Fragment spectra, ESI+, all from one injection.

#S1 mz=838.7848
838.788 100 precursor
593.550 3
579.536 13 C37H71O4+
565.518 75 C36H69O4+
551.503 41 C35H67O4+
537.488 18 C34H65O4+
Result: Lipid: TG 49:0 (C52H100O6, [M+NH4]+). It comes off at 10.6 min.

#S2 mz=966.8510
966.847 100 precursor
949.823 17 C62H109O6+
931.813 2 C62H107O5+
693.581 2 C46H77O4+
681.586 2
679.562 2
667.565 11 C44H75O4+
657.585 2 C43H77O4+
655.562 2
643.566 14 C42H75O4+
641.547 4
639.531 2
631.565 7 C41H75O4+
629.549 5 C41H73O4+
617.552 5 C40H73O4+
615.533 5 C40H71O4+
603.534 9 C39H71O4+
589.515 4
Result: triacylglycerol; TG 59:6; C62H108O6; [M+NH4]+. It comes off at 10.7 min.

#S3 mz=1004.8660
1004.865 100 precursor
987.841 13 C65H111O6+
969.832 1 C65H109O5+
705.583 8 C47H77O4+
703.571 1
683.596 1 C45H79O4+
681.582 16 C45H77O4+
679.567 2 C45H75O4+
677.553 1 C45H73O4+
659.601 7
657.576 3
655.567 14 C43H75O4+
653.550 5 C43H73O4+
649.519 1 C43H69O4+
629.551 1 C41H73O4+
627.536 8 C41H71O4+
339.289 2 C21H39O3+
271.242 1 C20H31+
Result: The ion is C65H114NO6+. Class: Glycerolipids. Estimated probability 0.96. It comes off at 10.8 min.

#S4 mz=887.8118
887.803 100 precursor
869.797 3 C57H105O5+
631.567 7 C41H75O4+
616.559 1
607.565 1
605.550 41 C39H73O4+
603.535 19 C39H71O4+
579.529 1
577.517 6 C37H69O4+
564.503 1
341.313 1
265.253 2
Result: The ion is C57H107O6+. Class: Glycerolipids. Estimated probability 0.97. It comes off at 10.8 min.

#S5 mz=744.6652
744.664 43 precursor
727.646 3
603.533 11
369.352 100 C27H45+
257.227 2
243.210 3
Result: CE 24:5, C51H82O2, [M+NH4]+; cholesteryl ester by its class-specific fragments. It comes off at 10.9 min.

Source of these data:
Organism or sample type: Homo sapiens
Sample metadata: strain: HuH-7_Lok; dose: 200 µM oleate for 24 h; treatment: BSA-oleate; genotype: GCKR knockdown (shRNA); medium: delipidated serum DMEM; material: HuH-7_Lok liver cell line cells
Dataset: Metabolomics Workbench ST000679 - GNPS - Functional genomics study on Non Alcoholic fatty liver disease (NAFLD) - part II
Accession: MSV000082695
